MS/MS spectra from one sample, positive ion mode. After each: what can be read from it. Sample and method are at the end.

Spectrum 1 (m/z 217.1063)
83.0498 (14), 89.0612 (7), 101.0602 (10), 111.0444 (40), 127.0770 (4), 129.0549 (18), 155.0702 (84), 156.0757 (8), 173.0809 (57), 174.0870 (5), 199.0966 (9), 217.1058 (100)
Unassigned. Elutes at 7.1 min.

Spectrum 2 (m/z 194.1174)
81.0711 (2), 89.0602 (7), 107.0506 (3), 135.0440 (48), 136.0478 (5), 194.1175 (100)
Composition C11H16NO2+; not identified further. (p = 0.99). Elutes at 7.3 min.
Annotated peaks: 194.1175 precursor | 135.0440 C8H7O2+ (C3H9N lost) | 81.0711 C6H9+

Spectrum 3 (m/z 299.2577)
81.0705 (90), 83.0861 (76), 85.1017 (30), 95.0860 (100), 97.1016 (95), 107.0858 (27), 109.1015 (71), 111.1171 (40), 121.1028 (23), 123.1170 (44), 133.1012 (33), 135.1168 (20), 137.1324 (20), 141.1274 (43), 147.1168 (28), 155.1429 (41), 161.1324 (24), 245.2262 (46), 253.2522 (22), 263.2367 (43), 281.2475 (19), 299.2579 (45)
Composition C18H35O3+; not identified further. (p = 1.00). Elutes at 7.1 min.
Annotated peaks: 299.2579 precursor | 281.2475 C18H33O2+ (H2O lost) | 161.1324 C12H17+ | 155.1429 C10H19O+ | 147.1168 C11H15+ | 141.1274 C9H17O+ | 137.1324 C10H17+ | 135.1168 C10H15+ | 133.1012 C10H13+ | 123.1170 C9H15+ | 111.1171 C8H15+ | 109.1015 C8H13+ | 107.0858 C8H11+ | 97.1016 C7H13+ | 95.0860 C7H11+ | 85.1017 C6H13+ | 83.0861 C6H11+ | 81.0705 C6H9+

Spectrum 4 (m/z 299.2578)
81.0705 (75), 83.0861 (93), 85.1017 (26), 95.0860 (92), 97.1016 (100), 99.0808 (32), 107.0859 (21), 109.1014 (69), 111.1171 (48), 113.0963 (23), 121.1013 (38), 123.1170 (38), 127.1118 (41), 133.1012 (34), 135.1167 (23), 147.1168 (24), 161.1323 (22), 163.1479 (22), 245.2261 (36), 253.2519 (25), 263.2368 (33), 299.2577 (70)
Composition C18H35O3+; not identified further. (p = 1.00). Elutes at 7.0 min.
Annotated peaks: 299.2577 precursor | 163.1479 C12H19+ | 161.1323 C12H17+ | 147.1168 C11H15+ | 135.1167 C10H15+ | 133.1012 C10H13+ | 127.1118 C8H15O+ | 123.1170 C9H15+ | 121.1013 C9H13+ | 113.0963 C7H13O+ | 111.1171 C8H15+ | 109.1014 C8H13+ | 107.0859 C8H11+ | 99.0808 C6H11O+ | 97.1016 C7H13+ | 95.0860 C7H11+ | 85.1017 C6H13+ | 83.0861 C6H11+ | 81.0705 C6H9+

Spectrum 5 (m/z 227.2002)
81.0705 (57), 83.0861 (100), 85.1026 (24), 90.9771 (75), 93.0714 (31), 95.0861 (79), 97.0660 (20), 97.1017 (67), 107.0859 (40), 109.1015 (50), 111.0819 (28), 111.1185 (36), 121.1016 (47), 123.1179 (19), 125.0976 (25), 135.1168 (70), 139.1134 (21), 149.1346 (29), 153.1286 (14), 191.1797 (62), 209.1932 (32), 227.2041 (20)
Likely formula C14H26O2 ([M+H]+, ion C14H27O2+). (p = 0.92). Elutes at 7.1 min.
Annotated peaks: 227.2041 precursor | 191.1797 C14H23+ (2 H2O lost) | 153.1286 C10H17O+ (C4H10O lost) | 123.1179 C9H15+ | 121.1016 C9H13+ | 109.1015 C8H13+ | 107.0859 C8H11+ | 97.1017 C7H13+ | 97.0660 C6H9O+ | 95.0861 C7H11+ | 83.0861 C6H11+ | 81.0705 C6H9+

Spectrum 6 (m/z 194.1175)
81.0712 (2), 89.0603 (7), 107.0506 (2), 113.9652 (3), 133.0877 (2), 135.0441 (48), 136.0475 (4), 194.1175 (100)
Composition C11H16NO2+; not identified further. (p = 0.99). Elutes at 7.1 min.
Annotated peaks: 194.1175 precursor | 135.0441 C8H7O2+ (C3H9N lost)

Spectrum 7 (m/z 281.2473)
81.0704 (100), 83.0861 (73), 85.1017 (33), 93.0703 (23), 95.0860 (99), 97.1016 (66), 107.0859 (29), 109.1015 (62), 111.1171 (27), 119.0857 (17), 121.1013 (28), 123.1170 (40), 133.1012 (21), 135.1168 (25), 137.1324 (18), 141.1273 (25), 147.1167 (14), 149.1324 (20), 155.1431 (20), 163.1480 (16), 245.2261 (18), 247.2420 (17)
Composition C18H33O2+; not identified further. Likely class: Fatty Acyls. (p = 1.00). Elutes at 7.1 min.
Annotated peaks: 163.1480 C12H19+ | 155.1431 C10H19O+ | 149.1324 C11H17+ | 147.1167 C11H15+ | 141.1273 C9H17O+ | 137.1324 C10H17+ | 135.1168 C10H15+ | 133.1012 C10H13+ | 123.1170 C9H15+ | 121.1013 C9H13+ | 119.0857 C9H11+ | 111.1171 C8H15+ | 109.1015 C8H13+ | 107.0859 C8H11+ | 97.1016 C7H13+ | 95.0860 C7H11+ | 93.0703 C7H9+ | 85.1017 C6H13+ | 83.0861 C6H11+ | 81.0704 C6H9+

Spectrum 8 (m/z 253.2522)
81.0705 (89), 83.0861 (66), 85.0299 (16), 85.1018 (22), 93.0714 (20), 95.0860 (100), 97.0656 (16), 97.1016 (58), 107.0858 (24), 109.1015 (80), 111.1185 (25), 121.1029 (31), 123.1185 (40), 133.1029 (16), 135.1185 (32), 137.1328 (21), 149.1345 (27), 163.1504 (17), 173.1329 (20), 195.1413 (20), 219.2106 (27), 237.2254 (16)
Composition C17H33O+; not identified further. (p = 1.00). Elutes at 7.1 min.
Ranked candidates: Methyl hexadecanoate, CCCCCCCCCCCCCCCC(=O)OC as [M+H-H2O]+: 0.06 | FA 17:0, CCCCCCCCCCCCCCCCC(=O)O as [M+H-H2O]+: 0.06 | heptadec-10-en-2-one, CCCCCCC=CCCCCCCCC(C)=O as [M+H]+: 0.05 | 4-hydroxyheptadecan-6-one, CCCCCCCCCCCC(=O)CC(O)CCC as [M+H-H2O]+: 0.04 | none of these: 0.79
Annotated peaks: 219.2106 C16H27+ (CH6O lost) | 137.1328 C10H17+ | 109.1015 C8H13+ | 107.0858 C8H11+ | 97.1016 C7H13+ | 97.0656 C6H9O+ | 95.0860 C7H11+ | 85.1018 C6H13+ | 83.0861 C6H11+ | 81.0705 C6H9+

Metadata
Source: Homo sapiens
MS platform: Q Exactive
Preparation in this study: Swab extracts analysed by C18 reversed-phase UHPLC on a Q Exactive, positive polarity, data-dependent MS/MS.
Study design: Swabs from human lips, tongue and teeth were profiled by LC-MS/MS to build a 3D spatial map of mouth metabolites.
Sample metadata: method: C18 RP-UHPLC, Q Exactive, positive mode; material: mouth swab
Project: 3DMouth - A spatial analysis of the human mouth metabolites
